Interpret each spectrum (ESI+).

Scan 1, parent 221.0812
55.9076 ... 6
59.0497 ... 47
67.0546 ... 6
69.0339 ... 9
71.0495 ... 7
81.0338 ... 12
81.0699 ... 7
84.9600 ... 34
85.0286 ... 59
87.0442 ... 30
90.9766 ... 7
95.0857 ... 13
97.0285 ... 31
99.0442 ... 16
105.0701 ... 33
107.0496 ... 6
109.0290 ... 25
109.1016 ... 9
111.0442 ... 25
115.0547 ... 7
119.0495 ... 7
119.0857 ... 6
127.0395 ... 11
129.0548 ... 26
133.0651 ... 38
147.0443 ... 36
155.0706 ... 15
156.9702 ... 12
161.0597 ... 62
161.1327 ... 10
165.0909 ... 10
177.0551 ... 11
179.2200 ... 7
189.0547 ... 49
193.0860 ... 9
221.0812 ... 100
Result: Composition C12H13O4+; not identified further. Retention time: 4.8 min.
Fragment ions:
59.0497 C3H7O+
67.0546 C5H7+
69.0339 C4H5O+
71.0495 C4H7O+
81.0338 C5H5O+
81.0699 C6H9+
85.0286 C4H5O2+
87.0442 C4H7O2+
97.0285 C5H5O2+
99.0442 C5H7O2+
105.0701 C8H9+
107.0496 C7H7O+
109.0290 C6H5O2+
111.0442 C6H7O2+
115.0547 C9H7+
119.0495 C8H7O+
119.0857 C9H11+
127.0395 C6H7O3+ loss of C6H6O
129.0548 C6H9O3+ loss of C6H4O
133.0651 C9H9O+ loss of C3H4O3
147.0443 C9H7O2+ loss of C3H6O2
155.0706 C8H11O3+ loss of C4H2O
161.0597 C10H9O2+ loss of C2H4O2
165.0909 C10H13O2+ loss of C2O2
177.0551 C10H9O3+ loss of C2H4O
189.0547 C11H9O3+ loss of CH4O
193.0860 C11H13O3+ loss of CO
221.0812 C12H13O4+ (precursor)

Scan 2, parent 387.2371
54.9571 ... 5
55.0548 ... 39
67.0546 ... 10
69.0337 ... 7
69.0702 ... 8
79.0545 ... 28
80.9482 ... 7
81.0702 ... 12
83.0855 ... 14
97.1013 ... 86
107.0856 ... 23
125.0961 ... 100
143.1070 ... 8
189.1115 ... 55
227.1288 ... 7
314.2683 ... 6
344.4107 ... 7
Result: Composition C20H35O7+; not identified further. Retention time: 4.4 min.
Fragment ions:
55.0548 C4H7+
67.0546 C5H7+
69.0337 C4H5O+
69.0702 C5H9+
79.0545 C6H7+
81.0702 C6H9+
83.0855 C6H11+
97.1013 C7H13+
107.0856 C8H11+
125.0961 C8H13O+
143.1070 C8H15O2+
189.1115 C9H17O4+
227.1288 C12H19O4+

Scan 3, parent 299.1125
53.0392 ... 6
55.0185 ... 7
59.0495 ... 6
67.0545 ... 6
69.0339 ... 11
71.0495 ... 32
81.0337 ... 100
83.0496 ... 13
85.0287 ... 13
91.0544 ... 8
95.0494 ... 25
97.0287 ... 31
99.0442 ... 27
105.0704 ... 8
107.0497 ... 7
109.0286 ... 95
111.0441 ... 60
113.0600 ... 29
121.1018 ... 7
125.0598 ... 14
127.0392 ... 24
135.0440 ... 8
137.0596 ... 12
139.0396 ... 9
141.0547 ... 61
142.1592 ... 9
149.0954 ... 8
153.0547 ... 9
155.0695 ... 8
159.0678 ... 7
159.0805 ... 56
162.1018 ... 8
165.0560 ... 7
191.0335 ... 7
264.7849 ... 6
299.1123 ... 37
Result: Best ion formula, uncertain: C14H19O7+. Retention time: 4.6 min.
Fragment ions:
53.0392 C4H5+
55.0185 C3H3O+
59.0495 C3H7O+
67.0545 C5H7+
69.0339 C4H5O+
71.0495 C4H7O+
81.0337 C5H5O+
83.0496 C5H7O+
85.0287 C4H5O2+
91.0544 C7H7+
95.0494 C6H7O+
97.0287 C5H5O2+
99.0442 C5H7O2+
105.0704 C8H9+
107.0497 C7H7O+
109.0286 C6H5O2+
111.0441 C6H7O2+
113.0600 C6H9O2+
121.1018 C9H13+
125.0598 C7H9O2+
127.0392 C6H7O3+
135.0440 C8H7O2+
137.0596 C8H9O2+
139.0396 C7H7O3+
141.0547 C7H9O3+
149.0954 C10H13O+
153.0547 C8H9O3+
155.0695 C8H11O3+
159.0805 C11H11O+
299.1123 C14H19O7+ (precursor)

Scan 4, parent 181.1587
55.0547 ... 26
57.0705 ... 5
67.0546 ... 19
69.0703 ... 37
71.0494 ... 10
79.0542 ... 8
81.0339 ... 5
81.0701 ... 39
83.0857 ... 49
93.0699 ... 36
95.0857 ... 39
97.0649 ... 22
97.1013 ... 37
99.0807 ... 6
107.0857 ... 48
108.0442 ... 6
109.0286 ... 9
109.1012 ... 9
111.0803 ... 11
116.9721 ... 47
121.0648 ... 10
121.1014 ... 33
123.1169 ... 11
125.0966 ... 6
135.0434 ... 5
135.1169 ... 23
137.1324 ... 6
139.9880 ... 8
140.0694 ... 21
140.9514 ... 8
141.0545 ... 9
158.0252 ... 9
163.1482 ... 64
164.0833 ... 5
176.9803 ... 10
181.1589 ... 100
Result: Composition C12H21O+; not identified further. Retention time: 4.7 min.
Fragment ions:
55.0547 C4H7+
57.0705 C4H9+
67.0546 C5H7+
69.0703 C5H9+
71.0494 C4H7O+
79.0542 C6H7+
81.0339 C5H5O+
81.0701 C6H9+
83.0857 C6H11+ loss of C6H10O
93.0699 C7H9+ loss of C5H12O
95.0857 C7H11+ loss of C5H10O
97.0649 C6H9O+ loss of C6H12
97.1013 C7H13+ loss of C5H8O
99.0807 C6H11O+ loss of C6H10
107.0857 C8H11+ loss of C4H10O
109.1012 C8H13+ loss of C4H8O
111.0803 C7H11O+ loss of C5H10
121.1014 C9H13+ loss of C3H8O
123.1169 C9H15+ loss of C3H6O
125.0966 C8H13O+ loss of C4H8
135.1169 C10H15+ loss of C2H6O
137.1324 C10H17+ loss of C2H4O
163.1482 C12H19+ loss of H2O
181.1589 C12H21O+ (precursor)

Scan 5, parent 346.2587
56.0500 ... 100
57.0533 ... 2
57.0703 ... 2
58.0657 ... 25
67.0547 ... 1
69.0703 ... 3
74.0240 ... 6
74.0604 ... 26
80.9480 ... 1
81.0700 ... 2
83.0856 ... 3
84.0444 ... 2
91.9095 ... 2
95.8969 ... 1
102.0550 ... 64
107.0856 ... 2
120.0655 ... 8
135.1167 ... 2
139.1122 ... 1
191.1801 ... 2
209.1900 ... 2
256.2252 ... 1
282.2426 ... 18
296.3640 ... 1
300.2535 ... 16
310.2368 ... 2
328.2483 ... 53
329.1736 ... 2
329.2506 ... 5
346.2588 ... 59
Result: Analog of 3-hydroxytetradecanoyl L-2-aminoadipic acid (CCCCCCCCCCCC(O)CC(=O)NC(CCCC(=O)O)C(=O)O); mass difference -42.0106, -C2H2O. That gives C18H35NO5 ([M+H]+). The link is tentative. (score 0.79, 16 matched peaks). Retention time: 4.5 min.
Fragment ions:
56.0500 C3H6N+
57.0703 C4H9+
67.0547 C5H7+
69.0703 C5H9+
74.0604 C3H8NO+
81.0700 C6H9+
83.0856 C6H11+
102.0550 C4H8NO2+
107.0856 C8H11+
120.0655 C4H10NO3+
135.1167 C10H15+
139.1122 C9H15O+
209.1900 C14H25O+
282.2426 C17H32NO2+ loss of CH2O2 + H2O
300.2535 C17H34NO3+ loss of CH2O2
310.2368 C18H32NO3+ loss of 2 H2O
328.2483 C18H34NO4+ loss of H2O
346.2588 C18H36NO5+ (precursor)

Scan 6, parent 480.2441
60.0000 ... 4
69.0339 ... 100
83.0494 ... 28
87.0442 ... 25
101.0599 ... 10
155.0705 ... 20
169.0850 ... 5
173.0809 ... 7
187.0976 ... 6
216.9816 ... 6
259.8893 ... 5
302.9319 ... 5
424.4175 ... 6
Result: Likely formula C21H34O11 ([M+NH4]+, ion C21H38NO11+). Likely class: Carboxylic acids and derivatives. Retention time: 4.6 min.
Fragment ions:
69.0339 C4H5O+
83.0494 C5H7O+
87.0442 C4H7O2+
101.0599 C5H9O2+
155.0705 C8H11O3+
173.0809 C8H13O4+
187.0976 C9H15O4+

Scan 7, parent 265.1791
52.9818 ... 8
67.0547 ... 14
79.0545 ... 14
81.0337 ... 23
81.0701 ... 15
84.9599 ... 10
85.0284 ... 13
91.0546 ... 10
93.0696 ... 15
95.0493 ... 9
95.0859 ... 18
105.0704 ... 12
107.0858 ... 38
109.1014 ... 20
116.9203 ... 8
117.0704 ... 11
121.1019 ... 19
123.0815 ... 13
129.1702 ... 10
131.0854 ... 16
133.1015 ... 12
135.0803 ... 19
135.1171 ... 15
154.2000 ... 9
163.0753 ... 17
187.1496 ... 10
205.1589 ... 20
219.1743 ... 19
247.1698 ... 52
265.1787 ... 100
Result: Composition C16H25O3+; not identified further. Retention time: 4.3 min.
Fragment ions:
67.0547 C5H7+
79.0545 C6H7+
81.0337 C5H5O+
81.0701 C6H9+
85.0284 C4H5O2+
91.0546 C7H7+
93.0696 C7H9+
95.0493 C6H7O+
95.0859 C7H11+
105.0704 C8H9+
107.0858 C8H11+
109.1014 C8H13+
117.0704 C9H9+
121.1019 C9H13+
123.0815 C8H11O+
131.0854 C10H11+
133.1015 C10H13+
135.0803 C9H11O+
135.1171 C10H15+
163.0753 C10H11O2+
205.1589 C14H21O+ loss of C2H4O2
219.1743 C15H23O+ loss of CH2O2
247.1698 C16H23O2+ loss of H2O
265.1787 C16H25O3+ (precursor)

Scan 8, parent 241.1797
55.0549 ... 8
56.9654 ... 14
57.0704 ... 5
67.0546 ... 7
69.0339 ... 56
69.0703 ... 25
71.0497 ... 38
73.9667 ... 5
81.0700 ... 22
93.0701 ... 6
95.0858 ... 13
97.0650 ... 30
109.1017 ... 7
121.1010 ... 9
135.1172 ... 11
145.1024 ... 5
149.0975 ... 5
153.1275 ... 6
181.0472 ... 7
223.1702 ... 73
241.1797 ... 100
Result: Composition C14H25O3+; not identified further. Retention time: 4.2 min.
Fragment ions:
55.0549 C4H7+
57.0704 C4H9+
67.0546 C5H7+
69.0339 C4H5O+
69.0703 C5H9+
71.0497 C4H7O+
81.0700 C6H9+
93.0701 C7H9+
95.0858 C7H11+
97.0650 C6H9O+
109.1017 C8H13+
121.1010 C9H13+
135.1172 C10H15+
153.1275 C10H17O+ loss of C4H8O2
223.1702 C14H23O2+ loss of H2O
241.1797 C14H25O3+ (precursor)

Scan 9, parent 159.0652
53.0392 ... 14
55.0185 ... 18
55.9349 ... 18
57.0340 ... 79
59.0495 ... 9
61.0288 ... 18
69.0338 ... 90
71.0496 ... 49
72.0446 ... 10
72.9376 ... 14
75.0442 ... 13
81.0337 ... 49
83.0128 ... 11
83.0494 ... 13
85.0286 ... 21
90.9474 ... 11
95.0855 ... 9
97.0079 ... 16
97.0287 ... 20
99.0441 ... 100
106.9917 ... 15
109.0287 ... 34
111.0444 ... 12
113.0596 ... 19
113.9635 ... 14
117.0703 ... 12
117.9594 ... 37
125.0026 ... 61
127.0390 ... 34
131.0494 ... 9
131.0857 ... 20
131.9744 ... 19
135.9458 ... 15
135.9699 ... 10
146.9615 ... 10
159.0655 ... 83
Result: Composition C7H11O4+; not identified further. Retention time: 4.2 min.
Fragment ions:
53.0392 C4H5+
55.0185 C3H3O+
57.0340 C3H5O+
59.0495 C3H7O+
61.0288 C2H5O2+ loss of C5H6O2
69.0338 C4H5O+ loss of C3H6O3
71.0496 C4H7O+ loss of C3H4O3
75.0442 C3H7O2+ loss of C4H4O2
81.0337 C5H5O+ loss of C2H6O3
83.0128 C4H3O2+ loss of C3H8O2
83.0494 C5H7O+ loss of C2H4O3
85.0286 C4H5O2+ loss of C3H6O2
97.0287 C5H5O2+ loss of C2H6O2
99.0441 C5H7O2+ loss of C2H4O2
109.0287 C6H5O2+ loss of CH6O2
111.0444 C6H7O2+ loss of CH4O2
113.0596 C6H9O2+ loss of CH2O2
127.0390 C6H7O3+ loss of CH4O
159.0655 C7H11O4+ (precursor)

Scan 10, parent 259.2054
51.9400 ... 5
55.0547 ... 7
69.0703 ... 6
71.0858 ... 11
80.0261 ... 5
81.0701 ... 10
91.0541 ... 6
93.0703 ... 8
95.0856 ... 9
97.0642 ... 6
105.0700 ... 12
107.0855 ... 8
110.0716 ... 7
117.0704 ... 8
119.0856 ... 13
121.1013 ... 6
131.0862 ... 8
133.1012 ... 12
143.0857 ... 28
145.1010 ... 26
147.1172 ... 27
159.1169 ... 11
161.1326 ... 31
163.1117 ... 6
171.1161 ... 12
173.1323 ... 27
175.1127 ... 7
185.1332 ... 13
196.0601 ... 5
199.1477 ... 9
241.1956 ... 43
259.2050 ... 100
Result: Composition C18H27O+; not identified further. Likely class: Fatty Acyls. Retention time: 4.4 min.
Fragment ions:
55.0547 C4H7+
69.0703 C5H9+
71.0858 C5H11+
80.0261 C5H4O+•
81.0701 C6H9+
91.0541 C7H7+
93.0703 C7H9+
95.0856 C7H11+
97.0642 C6H9O+
105.0700 C8H9+
107.0855 C8H11+
117.0704 C9H9+
119.0856 C9H11+
121.1013 C9H13+
131.0862 C10H11+
133.1012 C10H13+
143.0857 C11H11+
145.1010 C11H13+
147.1172 C11H15+
159.1169 C12H15+
161.1326 C12H17+ loss of C6H10O
163.1117 C11H15O+ loss of C7H12
171.1161 C13H15+ loss of C5H12O
173.1323 C13H17+ loss of C5H10O
175.1127 C12H15O+ loss of C6H12
185.1332 C14H17+ loss of C4H10O
199.1477 C15H19+ loss of C3H8O
241.1956 C18H25+ loss of H2O
259.2050 C18H27O+ (precursor)

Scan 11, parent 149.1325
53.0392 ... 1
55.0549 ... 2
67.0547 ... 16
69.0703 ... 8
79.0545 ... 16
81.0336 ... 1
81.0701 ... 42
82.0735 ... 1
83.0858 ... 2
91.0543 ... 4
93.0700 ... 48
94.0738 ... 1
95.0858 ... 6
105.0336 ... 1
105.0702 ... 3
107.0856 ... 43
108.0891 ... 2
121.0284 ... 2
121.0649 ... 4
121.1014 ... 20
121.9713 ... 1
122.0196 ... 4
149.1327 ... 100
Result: Composition C11H17+; not identified further. Retention time: 4.4 min.
Fragment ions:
67.0547 C5H7+ loss of C6H10
69.0703 C5H9+ loss of C6H8
79.0545 C6H7+ loss of C5H10
81.0701 C6H9+ loss of C5H8
91.0543 C7H7+ loss of C4H10
93.0700 C7H9+ loss of C4H8
95.0858 C7H11+ loss of C4H6
105.0702 C8H9+ loss of C3H8
107.0856 C8H11+ loss of C3H6
121.1014 C9H13+ loss of C2H4
149.1327 C11H17+ (precursor)

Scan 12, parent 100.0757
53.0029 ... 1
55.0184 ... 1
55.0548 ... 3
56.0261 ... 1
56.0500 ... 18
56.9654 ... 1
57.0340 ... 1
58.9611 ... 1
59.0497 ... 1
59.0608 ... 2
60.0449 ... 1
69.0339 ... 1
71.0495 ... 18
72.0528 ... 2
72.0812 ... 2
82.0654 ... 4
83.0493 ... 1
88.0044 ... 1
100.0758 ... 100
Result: Composition C5H10NO+; not identified further. Retention time: 4.2 min.
Fragment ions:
55.0548 C4H7+ loss of CH3NO
56.0500 C3H6N+ loss of C2H4O
57.0340 C3H5O+ loss of C2H5N
59.0497 C3H7O+ loss of C2H3N
69.0339 C4H5O+ loss of CH5N
71.0495 C4H7O+ loss of CH3N
72.0812 C4H10N+ loss of CO
82.0654 C5H8N+ loss of H2O
83.0493 C5H7O+ loss of NH3
100.0758 C5H10NO+ (precursor)

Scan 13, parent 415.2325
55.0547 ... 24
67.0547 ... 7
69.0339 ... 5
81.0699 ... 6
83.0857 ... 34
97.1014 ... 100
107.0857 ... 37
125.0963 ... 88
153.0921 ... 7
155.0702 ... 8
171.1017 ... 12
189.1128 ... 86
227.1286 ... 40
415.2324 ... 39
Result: Composition C21H35O8+; not identified further. Retention time: 4.6 min.
Fragment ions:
55.0547 C4H7+
67.0547 C5H7+
69.0339 C4H5O+
81.0699 C6H9+
83.0857 C6H11+
97.1014 C7H13+
107.0857 C8H11+
125.0963 C8H13O+
153.0921 C9H13O2+
155.0702 C8H11O3+
171.1017 C9H15O3+
189.1128 C9H17O4+
227.1286 C12H19O4+
415.2324 C21H35O8+ (precursor)

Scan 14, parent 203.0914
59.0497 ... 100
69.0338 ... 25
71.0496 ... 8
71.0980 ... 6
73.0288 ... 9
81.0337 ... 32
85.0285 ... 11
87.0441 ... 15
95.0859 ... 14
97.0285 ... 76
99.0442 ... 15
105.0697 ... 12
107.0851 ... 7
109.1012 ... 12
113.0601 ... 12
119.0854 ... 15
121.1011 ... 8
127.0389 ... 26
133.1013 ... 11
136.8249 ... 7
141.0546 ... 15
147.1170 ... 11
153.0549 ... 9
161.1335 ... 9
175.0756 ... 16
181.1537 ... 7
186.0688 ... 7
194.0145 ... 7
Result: Composition C9H15O5+; not identified further. Another ion of the same compound would help confirm this. Retention time: 4.6 min.
Fragment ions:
59.0497 C3H7O+
69.0338 C4H5O+
71.0496 C4H7O+
73.0288 C3H5O2+
81.0337 C5H5O+
85.0285 C4H5O2+
87.0441 C4H7O2+
95.0859 C7H11+
97.0285 C5H5O2+
99.0442 C5H7O2+
105.0697 C8H9+ loss of CH6O5
107.0851 C8H11+ loss of CH4O5
113.0601 C6H9O2+ loss of C3H6O3
127.0389 C6H7O3+ loss of C3H8O2
141.0546 C7H9O3+ loss of C2H6O2
153.0549 C8H9O3+ loss of CH6O2

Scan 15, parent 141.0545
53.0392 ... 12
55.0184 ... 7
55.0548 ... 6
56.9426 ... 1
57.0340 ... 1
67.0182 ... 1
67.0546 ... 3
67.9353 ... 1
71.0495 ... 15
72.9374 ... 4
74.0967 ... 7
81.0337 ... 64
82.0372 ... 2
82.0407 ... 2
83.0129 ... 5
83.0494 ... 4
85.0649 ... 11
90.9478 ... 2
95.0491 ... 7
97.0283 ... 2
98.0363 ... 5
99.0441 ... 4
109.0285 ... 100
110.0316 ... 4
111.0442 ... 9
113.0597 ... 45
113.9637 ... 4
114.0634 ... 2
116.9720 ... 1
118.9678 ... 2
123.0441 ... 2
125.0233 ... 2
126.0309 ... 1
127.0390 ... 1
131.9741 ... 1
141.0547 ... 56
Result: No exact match. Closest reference: Phloroglucinol, Oc1cc(O)cc(O)c1 ([M+H]+ 127.0390), shifted by +14.0157 (+CH2). Likely C7H8O3, observed as [M+H]+. The scaffold is a hypothesis. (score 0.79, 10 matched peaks). Retention time: 4.5 min.
Fragment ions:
53.0392 C4H5+ loss of C3H4O3
57.0340 C3H5O+ loss of C4H4O2
67.0182 C4H3O+ loss of C3H6O2
67.0546 C5H7+ loss of C2H2O3
71.0495 C4H7O+ loss of C3H2O2
81.0337 C5H5O+ loss of C2H4O2
83.0129 C4H3O2+ loss of C3H6O
85.0649 C5H9O+ loss of C2O2
95.0491 C6H7O+ loss of CH2O2
99.0441 C5H7O2+ loss of C2H2O
109.0285 C6H5O2+ loss of CH4O
113.0597 C6H9O2+ loss of CO
123.0441 C7H7O2+ loss of H2O
127.0390 C6H7O3+ loss of CH2
141.0547 C7H9O3+ (precursor)

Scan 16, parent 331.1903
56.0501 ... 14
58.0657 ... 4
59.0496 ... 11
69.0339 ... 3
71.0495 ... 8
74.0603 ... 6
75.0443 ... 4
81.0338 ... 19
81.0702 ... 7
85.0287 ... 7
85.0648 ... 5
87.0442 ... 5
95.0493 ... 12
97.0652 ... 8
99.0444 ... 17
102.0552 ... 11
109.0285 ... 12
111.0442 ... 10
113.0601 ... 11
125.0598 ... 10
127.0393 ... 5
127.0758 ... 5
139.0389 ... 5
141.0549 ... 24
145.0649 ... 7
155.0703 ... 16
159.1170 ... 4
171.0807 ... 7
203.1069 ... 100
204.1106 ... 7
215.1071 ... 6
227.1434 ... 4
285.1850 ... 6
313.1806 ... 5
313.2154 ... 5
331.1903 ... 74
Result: Composition C20H27O4+; not identified further. Retention time: 4.6 min.
Fragment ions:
59.0496 C3H7O+
71.0495 C4H7O+
81.0338 C5H5O+
81.0702 C6H9+
85.0287 C4H5O2+
85.0648 C5H9O+
87.0442 C4H7O2+
95.0493 C6H7O+
97.0652 C6H9O+
99.0444 C5H7O2+
109.0285 C6H5O2+
111.0442 C6H7O2+
113.0601 C6H9O2+
125.0598 C7H9O2+
127.0393 C6H7O3+
127.0758 C7H11O2+
139.0389 C7H7O3+
141.0549 C7H9O3+
145.0649 C10H9O+
155.0703 C8H11O3+
159.1170 C12H15+
171.0807 C12H11O+
203.1069 C13H15O2+
215.1071 C14H15O2+
227.1434 C16H19O+
285.1850 C19H25O2+ loss of CH2O2
313.1806 C20H25O3+ loss of H2O
331.1903 C20H27O4+ (precursor)

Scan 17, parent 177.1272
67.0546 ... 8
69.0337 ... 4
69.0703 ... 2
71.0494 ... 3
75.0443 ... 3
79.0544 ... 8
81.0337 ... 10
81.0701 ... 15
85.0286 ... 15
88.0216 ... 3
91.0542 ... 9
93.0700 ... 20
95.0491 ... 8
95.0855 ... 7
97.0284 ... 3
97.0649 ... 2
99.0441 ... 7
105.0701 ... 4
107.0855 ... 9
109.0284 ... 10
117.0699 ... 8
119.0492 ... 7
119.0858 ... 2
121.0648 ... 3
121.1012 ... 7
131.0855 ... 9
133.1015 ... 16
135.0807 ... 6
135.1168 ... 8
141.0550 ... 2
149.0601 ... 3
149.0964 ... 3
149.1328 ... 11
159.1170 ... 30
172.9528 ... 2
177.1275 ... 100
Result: Composition C12H17O+; not identified further. Retention time: 4.4 min.
Fragment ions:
67.0546 C5H7+
69.0337 C4H5O+
69.0703 C5H9+
71.0494 C4H7O+
79.0544 C6H7+ loss of C6H10O
81.0337 C5H5O+ loss of C7H12
81.0701 C6H9+ loss of C6H8O
91.0542 C7H7+ loss of C5H10O
93.0700 C7H9+ loss of C5H8O
95.0491 C6H7O+ loss of C6H10
95.0855 C7H11+ loss of C5H6O
97.0649 C6H9O+ loss of C6H8
105.0701 C8H9+ loss of C4H8O
107.0855 C8H11+ loss of C4H6O
117.0699 C9H9+ loss of C3H8O
119.0492 C8H7O+ loss of C4H10
119.0858 C9H11+ loss of C3H6O
121.0648 C8H9O+ loss of C4H8
121.1012 C9H13+ loss of C3H4O
131.0855 C10H11+ loss of C2H6O
133.1015 C10H13+ loss of C2H4O
135.0807 C9H11O+ loss of C3H6
135.1168 C10H15+ loss of C2H2O
149.0964 C10H13O+ loss of C2H4
149.1328 C11H17+ loss of CO
159.1170 C12H15+ loss of H2O
177.1275 C12H17O+ (precursor)

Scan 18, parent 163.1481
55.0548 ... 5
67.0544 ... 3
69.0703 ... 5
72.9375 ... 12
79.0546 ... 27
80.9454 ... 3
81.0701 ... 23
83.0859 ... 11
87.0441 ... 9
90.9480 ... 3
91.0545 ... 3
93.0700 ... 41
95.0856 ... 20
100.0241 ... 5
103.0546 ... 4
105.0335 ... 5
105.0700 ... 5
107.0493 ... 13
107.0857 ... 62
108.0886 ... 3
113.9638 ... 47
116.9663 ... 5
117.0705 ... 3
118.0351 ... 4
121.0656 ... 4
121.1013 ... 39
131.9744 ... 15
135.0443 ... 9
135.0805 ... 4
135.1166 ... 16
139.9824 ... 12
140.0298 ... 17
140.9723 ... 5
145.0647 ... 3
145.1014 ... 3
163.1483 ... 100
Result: Composition C12H19+; not identified further. Retention time: 4.7 min.
Fragment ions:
55.0548 C4H7+
67.0544 C5H7+ loss of C7H12
69.0703 C5H9+ loss of C7H10
79.0546 C6H7+ loss of C6H12
81.0701 C6H9+ loss of C6H10
83.0859 C6H11+ loss of C6H8
91.0545 C7H7+ loss of C5H12
93.0700 C7H9+ loss of C5H10
95.0856 C7H11+ loss of C5H8
105.0700 C8H9+ loss of C4H10
107.0857 C8H11+ loss of C4H8
121.1013 C9H13+ loss of C3H6
135.1166 C10H15+ loss of C2H4
163.1483 C12H19+ (precursor)

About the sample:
Organism: Homo sapiens
Instrument: Q Exactive
This injection: material: saliva; time: waking; extract: 80% methanol
Study: SEED - Saliva Dataset
Tags: saliva, human, SEED
